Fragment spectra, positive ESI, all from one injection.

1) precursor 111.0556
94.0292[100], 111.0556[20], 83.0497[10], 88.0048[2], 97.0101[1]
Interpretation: C5H7N2O+; most likely C5H6N2O as [M+H]+. No structure assigned. Eluted at 4.2 min.
Assigned peaks: 94.0292 C5H4NO+ (NH3 lost); 111.0556 precursor

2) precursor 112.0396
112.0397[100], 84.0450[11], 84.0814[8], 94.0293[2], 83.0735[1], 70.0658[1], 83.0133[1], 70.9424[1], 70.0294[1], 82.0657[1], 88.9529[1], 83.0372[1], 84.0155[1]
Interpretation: C5H6NO2+; most likely C5H5NO2 as [M+H]+. No structure assigned. Eluted at 3.7 min.
Assigned peaks: 70.0294 C3H4NO+ (C2H2O lost); 83.0133 C4H3O2+ (CH3N lost); 84.0450 C4H6NO+ (CO lost); 94.0293 C5H4NO+ (H2O lost); 112.0397 precursor
Possible structures for C5H5NO2 [M+H]+ (probability): 2,3-Dihydroxypyridine, Oc1cccnc1O, p=0.16; 2,5-Dihydroxypyridine, Oc1ccc(O)nc1, p=0.10; 3,4-dihydroxypyridine, Oc1ccncc1O, p=0.06; 5-imino-4-methylfuran-2-one, CC1=CC(=O)OC1=N, p=0.05; not listed, p=0.63

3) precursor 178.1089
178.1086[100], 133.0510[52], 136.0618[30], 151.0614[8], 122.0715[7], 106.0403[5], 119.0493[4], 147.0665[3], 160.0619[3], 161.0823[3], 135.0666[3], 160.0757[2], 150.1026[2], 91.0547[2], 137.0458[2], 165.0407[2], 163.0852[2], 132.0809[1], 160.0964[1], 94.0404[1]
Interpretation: C8H12N5+; most likely C8H11N5 as [M+H]+. No structure assigned. Eluted at 4.3 min.
Assigned peaks: 106.0403 C5H4N3+ (C3H8N2 lost); 122.0715 C6H8N3+ (C2H4N2 lost); 133.0510 C6H5N4+ (C2H7N lost); 135.0666 C6H7N4+ (C2H5N lost); 136.0618 C5H6N5+ (C3H6 lost); 147.0665 C7H7N4+ (CH5N lost); 161.0823 C8H9N4+ (NH3 lost); 178.1086 precursor
Possible structures for C8H11N5 [M+H]+ (probability): 9-propylpurin-6-amine, CCCn1cnc2c(N)ncnc21, p=0.11; not listed, p=0.89

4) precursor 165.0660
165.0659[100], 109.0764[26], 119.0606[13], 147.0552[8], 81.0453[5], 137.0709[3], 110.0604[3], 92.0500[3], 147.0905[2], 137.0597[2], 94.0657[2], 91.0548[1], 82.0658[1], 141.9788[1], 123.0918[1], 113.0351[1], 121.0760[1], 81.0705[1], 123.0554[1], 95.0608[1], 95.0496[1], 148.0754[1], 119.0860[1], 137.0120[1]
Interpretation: The ion is C8H9N2O2+. Eluted at 3.6 min.
Assigned peaks: 81.0453 C4H5N2+ (C4H4O2 lost); 82.0658 C5H8N+ (C3HNO2 lost); 91.0548 C7H7+ (CH2N2O2 lost); 92.0500 C6H6N+ (C2H3NO2 lost); 94.0657 C6H8N+ (C2HNO2 lost); 109.0764 C6H9N2+ (C2O2 lost); 110.0604 C6H8NO+ (C2HNO lost); 119.0606 C7H7N2+ (CH2O2 lost); 137.0709 C7H9N2O+ (CO lost); 147.0552 C8H7N2O+ (H2O lost); 165.0659 precursor

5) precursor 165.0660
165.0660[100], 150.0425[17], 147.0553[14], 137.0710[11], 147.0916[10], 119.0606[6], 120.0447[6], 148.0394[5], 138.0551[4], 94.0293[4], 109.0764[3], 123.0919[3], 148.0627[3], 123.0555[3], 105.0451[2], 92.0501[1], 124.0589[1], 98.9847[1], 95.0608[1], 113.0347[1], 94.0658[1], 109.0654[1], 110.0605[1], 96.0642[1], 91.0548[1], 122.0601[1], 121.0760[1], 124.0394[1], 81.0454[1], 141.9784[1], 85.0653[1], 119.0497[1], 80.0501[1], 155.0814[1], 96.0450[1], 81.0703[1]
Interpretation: The ion is C8H9N2O2+. Eluted at 4.0 min.
Assigned peaks: 80.0501 C5H6N+ (C3H3NO2 lost); 81.0454 C4H5N2+ (C4H4O2 lost); 91.0548 C7H7+ (CH2N2O2 lost); 92.0501 C6H6N+ (C2H3NO2 lost); 94.0293 C5H4NO+ (C3H5NO lost); 94.0658 C6H8N+ (C2HNO2 lost); 95.0608 C5H7N2+ (C3H2O2 lost); 105.0451 C6H5N2+ (C2H4O2 lost); 109.0654 C7H9O+ (CN2O lost); 109.0764 C6H9N2+ (C2O2 lost); 110.0605 C6H8NO+ (C2HNO lost); 113.0347 C4H5N2O2+ (C4H4 lost); 119.0606 C7H7N2+ (CH2O2 lost); 120.0447 C7H6NO+ (CH3NO lost); 121.0760 C7H9N2+ (CO2 lost); 122.0601 C7H8NO+ (HNCO lost); 123.0555 C6H7N2O+ (C2H2O lost); 124.0394 C6H6NO2+ (C2H3N lost); 137.0710 C7H9N2O+ (CO lost); 138.0551 C7H8NO2+ (HCN lost); 147.0553 C8H7N2O+ (H2O lost); 148.0394 C8H6NO2+ (NH3 lost); 148.0627 C8H8N2O+•; 150.0425 C7H6N2O2+•; 165.0660 precursor

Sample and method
Organism or sample type: Streptomyces scabies
Acquired on: Q Exactive
This injection: extract: methanol; genotype: knockout; medium: YMS
Title: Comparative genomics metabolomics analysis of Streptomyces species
